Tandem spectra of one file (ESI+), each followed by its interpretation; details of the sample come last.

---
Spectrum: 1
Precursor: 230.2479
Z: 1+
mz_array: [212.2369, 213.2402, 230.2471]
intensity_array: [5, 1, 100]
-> Likely formula C14H31NO ([M+H]+, ion C14H32NO+). Eluted at 6.1 min.
Assigned peaks: 230.2471 C14H32NO+ (precursor) | 212.2369 C14H30N+ loss of H2O

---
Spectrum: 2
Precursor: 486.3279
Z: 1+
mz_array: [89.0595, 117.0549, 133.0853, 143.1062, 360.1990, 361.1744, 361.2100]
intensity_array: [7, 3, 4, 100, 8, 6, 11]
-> Likely formula C22H44O10 ([M+NH4]+, ion C22H48NO10+). Class: Fatty Acyls. Eluted at 6.8 min.
Assigned peaks: 143.1062 C8H15O2+ | 133.0853 C6H13O3+ | 89.0595 C4H9O2+
Structure candidates for C22H44O10 [M+NH4]+, most likely first: CCCCCC(=O)OCCOCCOCCOCCOCCOCCOCCOCCO (51%) | something else (49%)

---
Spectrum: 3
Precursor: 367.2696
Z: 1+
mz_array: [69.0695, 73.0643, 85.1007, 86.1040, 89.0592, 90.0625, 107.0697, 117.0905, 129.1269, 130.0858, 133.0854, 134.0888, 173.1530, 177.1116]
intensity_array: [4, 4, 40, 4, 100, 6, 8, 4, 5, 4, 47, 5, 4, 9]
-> Likely formula C18H38O7 ([M+H]+, ion C18H39O7+). Class: Organooxygen compounds. Eluted at 7.2 min.
Assigned peaks: 177.1116 C8H17O4+ | 173.1530 C10H21O2+ | 133.0854 C6H13O3+ | 129.1269 C8H17O+ | 107.0697 C4H11O3+ | 89.0592 C4H9O2+ | 85.1007 C6H13+
Structure candidates for C18H38O7 [M+H]+, most likely first: CCC(C)CCOCCOCCOCCOCCOCCOCCO (9%) | CCCCCCOCCOCCOCCOCCOCCOCCO (8%) | something else (83%)

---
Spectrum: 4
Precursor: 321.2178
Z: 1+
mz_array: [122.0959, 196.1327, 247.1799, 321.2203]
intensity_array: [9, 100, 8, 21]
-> Likely formula C18H28N2O3 ([M+H]+, ion C18H29N2O3+). Eluted at 7.4 min.
Assigned peaks: 247.1799 C15H23N2O+ loss of C3H6O2 | 196.1327 C11H18NO2+ | 122.0959 C8H12N+

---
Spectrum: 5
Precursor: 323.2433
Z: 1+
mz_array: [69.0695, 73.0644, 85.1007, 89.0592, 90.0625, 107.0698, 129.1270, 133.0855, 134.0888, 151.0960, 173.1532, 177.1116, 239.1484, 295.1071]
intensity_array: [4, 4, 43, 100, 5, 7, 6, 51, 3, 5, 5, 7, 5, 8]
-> Likely formula C16H34O6 ([M+H]+, ion C16H35O6+). Class: Organooxygen compounds. Eluted at 7.1 min.
Assigned peaks: 239.1484 C10H23O6+ loss of C6H12 | 177.1116 C8H17O4+ | 173.1532 C10H21O2+ | 151.0960 C6H15O4+ | 133.0855 C6H13O3+ | 129.1270 C8H17O+ | 107.0698 C4H11O3+ | 89.0592 C4H9O2+ | 85.1007 C6H13+
Structure candidates for C16H34O6 [M+H]+, most likely first: 2-[2-[2-[2-(2-hexoxyethoxy)ethoxy]ethoxy]ethoxy]ethanol, CCCCCCOCCOCCOCCOCCOCCO (49%) | CC(C)CCCOCCOCCOCCOCCOCCO (13%) | CCC(C)CCOCCOCCOCCOCCOCCO (10%) | something else (28%)

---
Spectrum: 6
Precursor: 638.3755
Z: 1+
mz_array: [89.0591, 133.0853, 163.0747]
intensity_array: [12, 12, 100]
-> Likely formula C30H52O13 ([M+NH4]+, ion C30H56NO13+). Class: Benzene and substituted derivatives. Eluted at 6.5 min.
Assigned peaks: 163.0747 C10H11O2+ | 133.0853 C6H13O3+ | 89.0591 C4H9O2+
Structure candidates for C30H52O13 [M+NH4]+, most likely first: O=C(Cc1ccccc1)OCCOCCOCCOCCOCCOCCOCCOCCOCCOCCOCCO (in silico) (18%) | something else (82%)

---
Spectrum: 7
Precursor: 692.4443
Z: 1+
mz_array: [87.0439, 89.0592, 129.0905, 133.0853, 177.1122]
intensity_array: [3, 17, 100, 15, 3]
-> Likely formula C31H62O15 ([M+NH4]+, ion C31H66NO15+). Eluted at 6.6 min.
Assigned peaks: 133.0853 C6H13O3+ | 129.0905 C7H13O2+ | 89.0592 C4H9O2+
Structure candidates for C31H62O15 [M+NH4]+, most likely first: CCC(C)C(=O)OCCOCCOCCOCCOCCOCCOCCOCCOCCOCCOCCOCCOCCO (in silico) (5%) | CCCCC(=O)OCCOCCOCCOCCOCCOCCOCCOCCOCCOCCOCCOCCOCCO (in silico) (4%) | CC(C)CC(=O)OCCOCCOCCOCCOCCOCCOCCOCCOCCOCCOCCOCCOCCO (in silico) (3%) | something else (88%)

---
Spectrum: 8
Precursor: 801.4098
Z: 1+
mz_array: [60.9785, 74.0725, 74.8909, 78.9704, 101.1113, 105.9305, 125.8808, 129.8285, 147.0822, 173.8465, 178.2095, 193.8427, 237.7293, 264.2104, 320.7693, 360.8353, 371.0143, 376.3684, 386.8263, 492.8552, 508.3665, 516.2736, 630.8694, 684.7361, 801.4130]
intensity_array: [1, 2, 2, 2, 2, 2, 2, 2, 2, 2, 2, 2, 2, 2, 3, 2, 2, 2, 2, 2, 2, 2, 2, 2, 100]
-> Not annotated. Eluted at 5.8 min.

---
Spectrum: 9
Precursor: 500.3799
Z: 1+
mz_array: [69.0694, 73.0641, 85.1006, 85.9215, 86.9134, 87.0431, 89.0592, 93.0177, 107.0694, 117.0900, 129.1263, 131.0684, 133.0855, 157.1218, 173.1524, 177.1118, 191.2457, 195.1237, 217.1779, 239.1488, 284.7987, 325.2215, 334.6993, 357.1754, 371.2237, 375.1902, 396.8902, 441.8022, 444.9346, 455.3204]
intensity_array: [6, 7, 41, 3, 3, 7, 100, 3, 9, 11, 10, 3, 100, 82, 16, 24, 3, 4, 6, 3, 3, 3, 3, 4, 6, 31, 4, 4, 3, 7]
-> Likely formula C24H50O9 ([M+NH4]+, ion C24H54NO9+). Class: Organooxygen compounds. Eluted at 7.4 min.
Assigned peaks: 455.3204 C22H47O9+ loss of C2H7N | 177.1118 C8H17O4+ | 173.1524 C10H21O2+ | 157.1218 C9H17O2+ | 133.0855 C6H13O3+ | 129.1263 C8H17O+ | 117.0900 C6H13O2+ | 107.0694 C4H11O3+ | 89.0592 C4H9O2+ | 87.0431 C4H7O2+ | 85.1006 C6H13+ | 73.0641 C4H9O+ | 69.0694 C5H9+
Structure candidates for C24H50O9 [M+NH4]+, most likely first: CCCCCCOCCOCCOCCOCCOCCOCCOCCOCCOCC (35%) | CCCCCCCCOCCOCCOCCOCCOCCOCCOCCOCCO (3%) | something else (62%)

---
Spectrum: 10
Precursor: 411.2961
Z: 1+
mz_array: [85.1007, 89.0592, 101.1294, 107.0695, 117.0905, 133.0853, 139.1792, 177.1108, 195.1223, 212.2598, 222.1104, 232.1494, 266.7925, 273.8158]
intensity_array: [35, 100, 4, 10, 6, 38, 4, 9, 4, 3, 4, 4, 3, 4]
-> Likely formula C20H42O8 ([M+H]+, ion C20H43O8+). Class: Organooxygen compounds. Eluted at 7.3 min.
Assigned peaks: 177.1108 C8H17O4+ | 133.0853 C6H13O3+ | 117.0905 C6H13O2+ | 107.0695 C4H11O3+ | 89.0592 C4H9O2+ | 85.1007 C6H13+
Structure candidates for C20H42O8 [M+H]+, most likely first: CCCCCCOCCOCCOCCOCCOCCOCCOCCO (39%) | CCC(C)CCOCCOCCOCCOCCOCCOCCOCCO (6%) | something else (55%)

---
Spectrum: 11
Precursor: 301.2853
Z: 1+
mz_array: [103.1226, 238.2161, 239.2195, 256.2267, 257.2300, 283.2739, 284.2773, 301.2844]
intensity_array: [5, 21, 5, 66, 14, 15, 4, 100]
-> Likely formula C17H36N2O2 ([M+H]+, ion C17H37N2O2+). Eluted at 6.8 min.
Assigned peaks: 301.2844 C17H37N2O2+ (precursor) | 283.2739 C17H35N2O+ loss of H2O | 256.2267 C15H30NO2+ loss of C2H7N | 238.2161 C15H28NO+ loss of C2H9NO | 103.1226 C5H15N2+

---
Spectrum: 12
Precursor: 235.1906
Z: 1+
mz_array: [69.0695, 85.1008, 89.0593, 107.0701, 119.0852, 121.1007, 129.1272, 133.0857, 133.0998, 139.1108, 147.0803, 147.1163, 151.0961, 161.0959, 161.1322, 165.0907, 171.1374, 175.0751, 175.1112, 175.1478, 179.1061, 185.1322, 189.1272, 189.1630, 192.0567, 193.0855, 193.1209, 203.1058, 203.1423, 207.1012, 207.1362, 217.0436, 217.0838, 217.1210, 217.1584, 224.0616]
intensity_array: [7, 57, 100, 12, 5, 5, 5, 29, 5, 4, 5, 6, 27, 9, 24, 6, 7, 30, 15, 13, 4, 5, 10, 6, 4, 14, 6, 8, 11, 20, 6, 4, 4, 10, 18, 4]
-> Likely formula C12H26O4 ([M+H]+, ion C12H27O4+). Class: Organooxygen compounds. Eluted at 6.8 min.
Assigned peaks: 171.1374 C10H19O2+ loss of C2H8O2 | 151.0961 C6H15O4+ loss of C6H12 | 147.1163 C11H15+ loss of CH12O4 | 139.1108 C9H15O+ loss of C3H12O3 | 133.0998 C10H13+ | 133.0857 C6H13O3+ | 129.1272 C8H17O+ | 121.1007 C9H13+ | 119.0852 C9H11+ | 107.0701 C4H11O3+ | 89.0593 C4H9O2+ | 85.1008 C6H13+ | 69.0695 C5H9+
Structure candidates for C12H26O4 [M+H]+, most likely first: 2-[2-(2-hexoxyethoxy)ethoxy]ethanol, CCCCCCOCCOCCOCCO (24%) | something else (76%)

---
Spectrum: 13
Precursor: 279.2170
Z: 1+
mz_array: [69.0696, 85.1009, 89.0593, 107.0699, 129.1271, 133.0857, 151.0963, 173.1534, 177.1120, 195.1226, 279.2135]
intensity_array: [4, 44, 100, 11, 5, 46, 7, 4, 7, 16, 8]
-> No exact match. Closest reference: Tetraethyleneglycol monobutyl ether, CCCCOCCOCCOCCOCCO ([M+H]+ 251.1853), shifted by +28.0313 (+C2H4). 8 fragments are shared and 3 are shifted. Ion C14H31O5+, neutral C14H30O5. The scaffold is a hypothesis. Eluted at 7.0 min.
Assigned peaks: 279.2135 C14H31O5+ (precursor) | 195.1226 C8H19O5+ loss of C6H12 | 177.1120 C8H17O4+ | 173.1534 C10H21O2+ | 151.0963 C6H15O4+ | 133.0857 C6H13O3+ | 129.1271 C8H17O+ | 107.0699 C4H11O3+ | 89.0593 C4H9O2+ | 85.1009 C6H13+

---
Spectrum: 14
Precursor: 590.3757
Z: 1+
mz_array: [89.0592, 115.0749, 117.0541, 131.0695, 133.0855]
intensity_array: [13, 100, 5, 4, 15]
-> Likely formula C26H52O13 ([M+NH4]+, ion C26H56NO13+). Eluted at 5.8 min.
Assigned peaks: 133.0855 C6H13O3+ | 131.0695 C6H11O3+ | 117.0541 C5H9O3+ | 115.0749 C6H11O2+ | 89.0592 C4H9O2+
Structure candidates for C26H52O13 [M+NH4]+, most likely first: CCCC(=O)OCCOCCOCCOCCOCCOCCOCCOCCOCCOCCOCCO (34%) | C=COCCOCCOCCOCCOCCOCCOCCOCCOCCOCCOCCOCCO (9%) | CC(C)C(=O)OCCOCCOCCOCCOCCOCCOCCOCCOCCOCCOCCO (in silico) (4%) | something else (53%)

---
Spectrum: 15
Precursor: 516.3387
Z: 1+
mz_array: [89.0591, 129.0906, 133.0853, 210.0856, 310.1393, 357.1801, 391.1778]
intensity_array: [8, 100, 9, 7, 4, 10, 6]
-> Likely formula C23H46O11 ([M+NH4]+, ion C23H50NO11+). Eluted at 6.2 min.
Assigned peaks: 133.0853 C6H13O3+ | 129.0906 C7H13O2+ | 89.0591 C4H9O2+
Structure candidates for C23H46O11 [M+NH4]+, most likely first: CCC(C)C(=O)OCCOCCOCCOCCOCCOCCOCCOCCOCCO (12%) | CCCCC(=O)OCCOCCOCCOCCOCCOCCOCCOCCOCCO (in silico) (5%) | CC(C)CC(=O)OCCOCCOCCOCCOCCOCCOCCOCCOCCO (in silico) (5%) | something else (78%)

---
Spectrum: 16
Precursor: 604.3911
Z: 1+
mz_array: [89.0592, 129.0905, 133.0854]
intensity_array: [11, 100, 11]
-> Likely formula C27H54O13 ([M+NH4]+, ion C27H58NO13+). Eluted at 6.3 min.
Assigned peaks: 133.0854 C6H13O3+ | 129.0905 C7H13O2+ | 89.0592 C4H9O2+
Structure candidates for C27H54O13 [M+NH4]+, most likely first: CCC(C)C(=O)OCCOCCOCCOCCOCCOCCOCCOCCOCCOCCOCCO (23%) | CC(C)CC(=O)OCCOCCOCCOCCOCCOCCOCCOCCOCCOCCOCCO (in silico) (6%) | CCCCC(=O)OCCOCCOCCOCCOCCOCCOCCOCCOCCOCCOCCO (in silico) (5%) | something else (66%)

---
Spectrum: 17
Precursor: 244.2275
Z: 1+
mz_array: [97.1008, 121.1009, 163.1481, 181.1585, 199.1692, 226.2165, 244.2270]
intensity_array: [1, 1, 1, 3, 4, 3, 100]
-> Likely formula C14H29NO2 ([M+H]+, ion C14H30NO2+). Eluted at 5.9 min.
Assigned peaks: 244.2270 C14H30NO2+ (precursor) | 226.2165 C14H28NO+ loss of H2O | 199.1692 C12H23O2+ loss of C2H7N | 181.1585 C12H21O+ loss of C2H9NO | 163.1481 C12H19+ loss of C2H11NO2 | 121.1009 C9H13+ | 97.1008 C7H13+

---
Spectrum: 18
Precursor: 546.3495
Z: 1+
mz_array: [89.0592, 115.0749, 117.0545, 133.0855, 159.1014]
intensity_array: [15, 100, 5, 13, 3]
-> Likely formula C24H48O12 ([M+NH4]+, ion C24H52NO12+). Eluted at 5.7 min.
Assigned peaks: 133.0855 C6H13O3+ | 117.0545 C5H9O3+ | 115.0749 C6H11O2+ | 89.0592 C4H9O2+
Structure candidates for C24H48O12 [M+NH4]+, most likely first: CC(C)C(=O)OCCOCCOCCOCCOCCOCCOCCOCCOCCOCCO (34%) | CCCC(=O)OCCOCCOCCOCCOCCOCCOCCOCCOCCOCCO (in silico) (9%) | C=COCCOCCOCCOCCOCCOCCOCCOCCOCCOCCOCCO (5%) | something else (52%)

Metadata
Source given for the study: environmental samples
Instrument: LTQ Orbitrap Elite
Preparation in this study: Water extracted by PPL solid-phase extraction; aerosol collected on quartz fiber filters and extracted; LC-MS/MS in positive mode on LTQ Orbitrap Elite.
Sample: method: LC-MS/MS positive mode, LTQ Orbitrap Elite; setting: river water (Tijuana River); latitude and longitude as deposited: 32.55 N, 117.08 W; material: seawater or river water; extract: PPL solid-phase extraction; site: Tijuana River
Dataset: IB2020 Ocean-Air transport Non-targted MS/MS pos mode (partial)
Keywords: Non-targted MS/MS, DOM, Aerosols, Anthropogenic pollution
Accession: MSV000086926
